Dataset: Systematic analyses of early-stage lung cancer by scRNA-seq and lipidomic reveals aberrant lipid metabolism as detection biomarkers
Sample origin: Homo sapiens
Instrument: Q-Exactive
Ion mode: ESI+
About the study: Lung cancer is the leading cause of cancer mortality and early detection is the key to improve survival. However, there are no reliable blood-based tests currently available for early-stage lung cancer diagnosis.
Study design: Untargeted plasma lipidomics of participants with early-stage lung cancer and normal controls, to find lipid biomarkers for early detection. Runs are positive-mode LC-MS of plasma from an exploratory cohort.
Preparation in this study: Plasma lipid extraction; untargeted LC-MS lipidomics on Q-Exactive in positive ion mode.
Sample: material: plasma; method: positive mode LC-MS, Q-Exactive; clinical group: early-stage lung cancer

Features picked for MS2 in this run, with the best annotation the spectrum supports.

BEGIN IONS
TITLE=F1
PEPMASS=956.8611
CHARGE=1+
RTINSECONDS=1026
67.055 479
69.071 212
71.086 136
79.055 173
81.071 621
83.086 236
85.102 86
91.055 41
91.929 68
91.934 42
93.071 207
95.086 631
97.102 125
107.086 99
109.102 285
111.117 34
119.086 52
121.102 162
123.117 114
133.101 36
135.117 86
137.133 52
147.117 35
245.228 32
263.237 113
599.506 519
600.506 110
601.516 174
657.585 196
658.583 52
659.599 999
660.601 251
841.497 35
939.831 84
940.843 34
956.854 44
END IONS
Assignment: Ion formula C61H114NO6+; adduct and structure open.
Assigned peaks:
- 67.055 = C5H7+
- 69.071 = C5H9+
- 71.086 = C5H11+
- 79.055 = C6H7+
- 81.071 = C6H9+
- 83.086 = C6H11+
- 85.102 = C6H13+
- 91.055 = C7H7+
- 93.071 = C7H9+
- 95.086 = C7H11+
- 97.102 = C7H13+
- 107.086 = C8H11+
- 109.102 = C8H13+
- 119.086 = C9H11+
- 121.102 = C9H13+
- 123.117 = C9H15+
- 135.117 = C10H15+
- 137.133 = C10H17+
- 263.237 = C18H31O+
- 599.506 = C39H67O4+
- 600.506 = C38H66NO4+
- 657.585 = C43H77O4+
- 658.583 = C42H76NO4+
- 659.599 = C43H79O4+

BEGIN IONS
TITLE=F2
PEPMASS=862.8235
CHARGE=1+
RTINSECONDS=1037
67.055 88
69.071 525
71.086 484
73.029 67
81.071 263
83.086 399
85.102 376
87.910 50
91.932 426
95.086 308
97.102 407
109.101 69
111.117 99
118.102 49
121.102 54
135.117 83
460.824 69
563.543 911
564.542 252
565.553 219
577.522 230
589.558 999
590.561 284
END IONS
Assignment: Ion formula C55H108NO5+; adduct and structure open. Likely class: Glycerolipids.
Assigned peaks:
- 67.055 = C5H7+
- 69.071 = C5H9+
- 71.086 = C5H11+
- 73.029 = C3H5O2+
- 81.071 = C6H9+
- 83.086 = C6H11+
- 85.102 = C6H13+
- 95.086 = C7H11+
- 97.102 = C7H13+
- 109.101 = C8H13+
- 111.117 = C8H15+
- 121.102 = C9H13+
- 135.117 = C10H15+
- 563.543 = C37H71O3+
- 564.542 = C36H70NO3+
- 577.522 = C37H69O4+
- 589.558 = C39H73O3+

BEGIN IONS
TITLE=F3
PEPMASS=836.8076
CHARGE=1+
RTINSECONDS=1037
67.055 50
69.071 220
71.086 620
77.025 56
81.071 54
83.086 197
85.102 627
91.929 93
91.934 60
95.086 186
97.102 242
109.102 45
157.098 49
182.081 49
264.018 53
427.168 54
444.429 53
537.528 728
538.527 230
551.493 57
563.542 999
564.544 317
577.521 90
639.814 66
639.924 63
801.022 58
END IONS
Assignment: Ion formula C53H106NO5+; adduct and structure open.
Assigned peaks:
- 67.055 = C5H7+
- 69.071 = C5H9+
- 71.086 = C5H11+
- 77.025 = C2H5O3+
- 81.071 = C6H9+
- 83.086 = C6H11+
- 85.102 = C6H13+
- 95.086 = C7H11+
- 97.102 = C7H13+
- 109.102 = C8H13+
- 182.081 = C9H12NO3+
- 537.528 = C35H69O3+
- 538.527 = C34H68NO3+
- 563.542 = C37H71O3+

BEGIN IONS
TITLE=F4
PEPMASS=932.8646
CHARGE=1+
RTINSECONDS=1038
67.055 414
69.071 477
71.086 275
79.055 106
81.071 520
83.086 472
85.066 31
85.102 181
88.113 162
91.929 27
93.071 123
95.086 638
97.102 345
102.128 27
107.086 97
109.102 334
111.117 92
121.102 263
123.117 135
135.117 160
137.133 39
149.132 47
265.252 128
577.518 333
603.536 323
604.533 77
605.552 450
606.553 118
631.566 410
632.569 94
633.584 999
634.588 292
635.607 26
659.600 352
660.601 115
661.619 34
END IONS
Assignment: Ion formula C59H114NO6+; adduct and structure open.
Assigned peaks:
- 67.055 = C5H7+
- 69.071 = C5H9+
- 71.086 = C5H11+
- 79.055 = C6H7+
- 81.071 = C6H9+
- 83.086 = C6H11+
- 85.102 = C6H13+
- 93.071 = C7H9+
- 95.086 = C7H11+
- 97.102 = C7H13+
- 107.086 = C8H11+
- 109.102 = C8H13+
- 111.117 = C8H15+
- 121.102 = C9H13+
- 123.117 = C9H15+
- 135.117 = C10H15+
- 149.132 = C11H17+
- 265.252 = C18H33O+
- 577.518 = C37H69O4+
- 603.536 = C39H71O4+
- 604.533 = C38H70NO4+
- 605.552 = C39H73O4+
- 631.566 = C41H75O4+
- 633.584 = C41H77O4+
- 659.600 = C43H79O4+

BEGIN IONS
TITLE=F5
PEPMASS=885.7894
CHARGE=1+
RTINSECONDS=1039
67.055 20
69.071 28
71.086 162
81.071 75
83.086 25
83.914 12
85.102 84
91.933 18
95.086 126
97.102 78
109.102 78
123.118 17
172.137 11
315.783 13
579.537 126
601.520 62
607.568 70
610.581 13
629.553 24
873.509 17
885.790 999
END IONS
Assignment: Ion C55H106NaO6+, likely [M+Na]+ of C55H106O6; structure open.
Assigned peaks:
- 67.055 = C5H7+
- 69.071 = C5H9+
- 71.086 = C5H11+
- 81.071 = C6H9+
- 83.086 = C6H11+
- 85.102 = C6H13+
- 95.086 = C7H11+
- 97.102 = C7H13+
- 109.102 = C8H13+
- 123.118 = C9H15+
- 601.520 = C37H70NaO4+
- 629.553 = C39H74NaO4+
- 885.790 = C55H106NaO6+ precursor

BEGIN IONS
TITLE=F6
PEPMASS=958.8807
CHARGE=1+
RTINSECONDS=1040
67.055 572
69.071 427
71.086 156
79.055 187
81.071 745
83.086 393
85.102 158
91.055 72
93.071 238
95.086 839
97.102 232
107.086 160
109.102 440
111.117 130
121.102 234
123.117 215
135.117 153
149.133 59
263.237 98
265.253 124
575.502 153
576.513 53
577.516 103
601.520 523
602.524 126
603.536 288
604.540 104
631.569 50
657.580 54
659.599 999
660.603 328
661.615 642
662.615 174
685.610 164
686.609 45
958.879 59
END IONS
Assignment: Level 3: TG 58:3 | C61H112O6 | [M+NH4]+.
Assigned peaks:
- 67.055 = C5H7+
- 69.071 = C5H9+
- 71.086 = C5H11+
- 79.055 = C6H7+
- 81.071 = C6H9+
- 83.086 = C6H11+
- 85.102 = C6H13+
- 91.055 = C7H7+
- 93.071 = C7H9+
- 95.086 = C7H11+
- 97.102 = C7H13+
- 107.086 = C8H11+
- 109.102 = C8H13+
- 111.117 = C8H15+
- 121.102 = C9H13+
- 123.117 = C9H15+
- 135.117 = C10H15+
- 149.133 = C11H17+
- 263.237 = C18H31O+
- 265.253 = C18H33O+
- 575.502 = C37H67O4+
- 601.520 = C39H69O4+
- 603.536 = C39H71O4+
- 631.569 = C41H75O4+
- 657.580 = C43H77O4+
- 659.599 = C43H79O4+
- 661.615 = C43H81O4+
- 662.615 = C42H80NO4+
- 686.609 = C44H80NO4+
- 958.879 = C61H116NO6+ precursor

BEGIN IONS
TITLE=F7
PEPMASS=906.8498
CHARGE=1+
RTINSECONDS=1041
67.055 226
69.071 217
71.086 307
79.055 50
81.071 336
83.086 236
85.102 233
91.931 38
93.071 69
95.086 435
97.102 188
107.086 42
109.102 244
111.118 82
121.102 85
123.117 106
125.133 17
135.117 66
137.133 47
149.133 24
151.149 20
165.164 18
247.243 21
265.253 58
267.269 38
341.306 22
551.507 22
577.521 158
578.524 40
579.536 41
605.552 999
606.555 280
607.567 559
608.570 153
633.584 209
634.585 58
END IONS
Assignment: [M+NH4]+ of TG 54:1, C57H108O6 (rule-based lipid annotation).
Assigned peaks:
- 67.055 = C5H7+
- 69.071 = C5H9+
- 71.086 = C5H11+
- 79.055 = C6H7+
- 81.071 = C6H9+
- 83.086 = C6H11+
- 85.102 = C6H13+
- 93.071 = C7H9+
- 95.086 = C7H11+
- 97.102 = C7H13+
- 107.086 = C8H11+
- 109.102 = C8H13+
- 111.118 = C8H15+
- 121.102 = C9H13+
- 123.117 = C9H15+
- 135.117 = C10H15+
- 137.133 = C10H17+
- 265.253 = C18H33O+
- 577.521 = C37H69O4+
- 579.536 = C37H71O4+
- 605.552 = C39H73O4+
- 607.567 = C39H75O4+
- 633.584 = C41H77O4+

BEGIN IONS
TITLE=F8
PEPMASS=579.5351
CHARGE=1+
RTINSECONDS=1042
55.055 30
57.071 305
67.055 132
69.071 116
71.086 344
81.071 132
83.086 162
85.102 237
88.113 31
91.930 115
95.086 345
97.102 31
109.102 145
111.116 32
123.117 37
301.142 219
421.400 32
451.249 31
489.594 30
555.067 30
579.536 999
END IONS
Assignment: Ion formula C37H71O4+; adduct and structure open.
Assigned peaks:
- 55.055 = C4H7+
- 57.071 = C4H9+
- 67.055 = C5H7+
- 69.071 = C5H9+
- 71.086 = C5H11+
- 81.071 = C6H9+
- 83.086 = C6H11+
- 85.102 = C6H13+
- 95.086 = C7H11+
- 97.102 = C7H13+
- 109.102 = C8H13+
- 111.116 = C8H15+
- 123.117 = C9H15+
- 579.536 = C37H71O4+ precursor

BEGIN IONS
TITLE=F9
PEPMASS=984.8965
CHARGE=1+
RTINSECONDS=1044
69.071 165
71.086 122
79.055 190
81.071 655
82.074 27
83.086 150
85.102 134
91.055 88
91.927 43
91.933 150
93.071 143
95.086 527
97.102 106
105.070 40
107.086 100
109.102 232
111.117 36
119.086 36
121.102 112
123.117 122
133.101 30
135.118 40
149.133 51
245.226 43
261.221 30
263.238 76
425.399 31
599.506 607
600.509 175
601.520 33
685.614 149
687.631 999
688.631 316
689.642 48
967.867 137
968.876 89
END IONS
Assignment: Ion formula C63H118NO6+; adduct and structure open.
Assigned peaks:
- 69.071 = C5H9+
- 71.086 = C5H11+
- 79.055 = C6H7+
- 81.071 = C6H9+
- 83.086 = C6H11+
- 85.102 = C6H13+
- 91.055 = C7H7+
- 93.071 = C7H9+
- 95.086 = C7H11+
- 97.102 = C7H13+
- 107.086 = C8H11+
- 109.102 = C8H13+
- 121.102 = C9H13+
- 123.117 = C9H15+
- 135.118 = C10H15+
- 149.133 = C11H17+
- 245.226 = C18H29+
- 263.238 = C18H31O+
- 599.506 = C39H67O4+
- 685.614 = C45H81O4+
- 687.631 = C45H83O4+
- 689.642 = C45H85O4+
- 967.867 = C63H115O6+ loss of NH3
- 968.876 = C62H114NO6+ loss of CH4

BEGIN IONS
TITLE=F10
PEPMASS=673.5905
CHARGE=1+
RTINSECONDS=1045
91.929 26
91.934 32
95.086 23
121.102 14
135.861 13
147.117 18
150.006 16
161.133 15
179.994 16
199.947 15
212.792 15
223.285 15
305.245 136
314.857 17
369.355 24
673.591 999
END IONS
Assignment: [M+Na]+ of CE 18:1, C45H78O2.
Assigned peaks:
- 95.086 = C7H11+
- 121.102 = C9H13+
- 147.117 = C11H15+
- 161.133 = C12H17+
- 305.245 = C18H34NaO2+
- 369.355 = C27H45+
- 673.591 = C45H78NaO2+ precursor

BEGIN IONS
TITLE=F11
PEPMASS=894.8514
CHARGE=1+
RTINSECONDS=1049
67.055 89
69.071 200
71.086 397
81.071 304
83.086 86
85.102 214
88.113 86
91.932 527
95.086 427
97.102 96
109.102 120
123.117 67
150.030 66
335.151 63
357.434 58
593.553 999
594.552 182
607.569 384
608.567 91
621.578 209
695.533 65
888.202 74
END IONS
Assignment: triacylglycerol; TG 53:0; C56H108O6; [M+NH4]+.
Assigned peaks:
- 67.055 = C5H7+
- 69.071 = C5H9+
- 71.086 = C5H11+
- 81.071 = C6H9+
- 83.086 = C6H11+
- 85.102 = C6H13+
- 88.113 = C5H14N+
- 95.086 = C7H11+
- 97.102 = C7H13+
- 109.102 = C8H13+
- 123.117 = C9H15+
- 593.553 = C38H73O4+
- 594.552 = C37H72NO4+
- 607.569 = C39H75O4+
- 608.567 = C38H74NO4+

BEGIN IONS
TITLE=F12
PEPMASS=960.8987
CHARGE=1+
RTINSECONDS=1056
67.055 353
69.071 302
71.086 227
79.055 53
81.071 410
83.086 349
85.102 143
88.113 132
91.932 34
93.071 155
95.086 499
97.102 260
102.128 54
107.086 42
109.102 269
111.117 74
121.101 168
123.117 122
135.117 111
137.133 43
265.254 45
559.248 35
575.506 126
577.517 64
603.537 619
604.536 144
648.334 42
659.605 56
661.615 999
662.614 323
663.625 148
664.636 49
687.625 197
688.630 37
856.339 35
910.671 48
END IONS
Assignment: Ion formula C61H118NO6+; adduct and structure open.
Assigned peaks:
- 67.055 = C5H7+
- 69.071 = C5H9+
- 71.086 = C5H11+
- 79.055 = C6H7+
- 81.071 = C6H9+
- 83.086 = C6H11+
- 85.102 = C6H13+
- 93.071 = C7H9+
- 95.086 = C7H11+
- 97.102 = C7H13+
- 107.086 = C8H11+
- 109.102 = C8H13+
- 111.117 = C8H15+
- 121.101 = C9H13+
- 123.117 = C9H15+
- 135.117 = C10H15+
- 137.133 = C10H17+
- 265.254 = C18H33O+
- 575.506 = C37H67O4+
- 603.537 = C39H71O4+
- 604.536 = C38H70NO4+
- 659.605 = C43H79O4+
- 661.615 = C43H81O4+
- 662.614 = C42H80NO4+

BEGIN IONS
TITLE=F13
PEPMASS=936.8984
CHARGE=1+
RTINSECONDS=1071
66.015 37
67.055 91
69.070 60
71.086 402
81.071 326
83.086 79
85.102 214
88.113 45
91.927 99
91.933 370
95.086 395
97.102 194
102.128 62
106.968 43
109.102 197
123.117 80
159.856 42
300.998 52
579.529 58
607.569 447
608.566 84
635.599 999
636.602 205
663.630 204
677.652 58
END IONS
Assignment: Level 3: TG 56:0 | C59H114O6 | [M+NH4]+.
Assigned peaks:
- 67.055 = C5H7+
- 69.070 = C5H9+
- 71.086 = C5H11+
- 81.071 = C6H9+
- 83.086 = C6H11+
- 85.102 = C6H13+
- 88.113 = C5H14N+
- 95.086 = C7H11+
- 97.102 = C7H13+
- 102.128 = C6H16N+
- 109.102 = C8H13+
- 123.117 = C9H15+
- 607.569 = C39H75O4+
- 608.566 = C38H74NO4+
- 635.599 = C41H79O4+
- 663.630 = C43H83O4+
- 677.652 = C44H85O4+

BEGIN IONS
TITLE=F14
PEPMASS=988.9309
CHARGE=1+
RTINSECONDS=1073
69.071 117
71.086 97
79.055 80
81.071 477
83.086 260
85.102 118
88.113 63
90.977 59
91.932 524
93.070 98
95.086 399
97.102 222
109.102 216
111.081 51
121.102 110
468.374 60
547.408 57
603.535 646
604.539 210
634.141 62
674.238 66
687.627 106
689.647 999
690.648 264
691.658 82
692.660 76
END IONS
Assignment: Ion formula C63H122NO6+; adduct and structure open.
Assigned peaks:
- 69.071 = C5H9+
- 71.086 = C5H11+
- 79.055 = C6H7+
- 81.071 = C6H9+
- 83.086 = C6H11+
- 85.102 = C6H13+
- 93.070 = C7H9+
- 95.086 = C7H11+
- 97.102 = C7H13+
- 109.102 = C8H13+
- 111.081 = C7H11O+
- 121.102 = C9H13+
- 468.374 = C27H50NO5+
- 603.535 = C39H71O4+
- 687.627 = C45H83O4+
- 689.647 = C45H85O4+
- 691.658 = C45H87O4+
- 692.660 = C44H86NO4+

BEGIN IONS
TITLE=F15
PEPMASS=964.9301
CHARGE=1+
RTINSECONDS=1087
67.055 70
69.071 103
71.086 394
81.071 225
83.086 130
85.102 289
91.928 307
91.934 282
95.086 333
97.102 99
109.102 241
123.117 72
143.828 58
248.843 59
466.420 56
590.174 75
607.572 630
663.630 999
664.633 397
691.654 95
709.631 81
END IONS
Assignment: triacylglycerol; TG 58:0; C61H118O6; [M+NH4]+.
Assigned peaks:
- 67.055 = C5H7+
- 69.071 = C5H9+
- 71.086 = C5H11+
- 81.071 = C6H9+
- 83.086 = C6H11+
- 85.102 = C6H13+
- 95.086 = C7H11+
- 97.102 = C7H13+
- 109.102 = C8H13+
- 123.117 = C9H15+
- 607.572 = C39H75O4+
- 663.630 = C43H83O4+
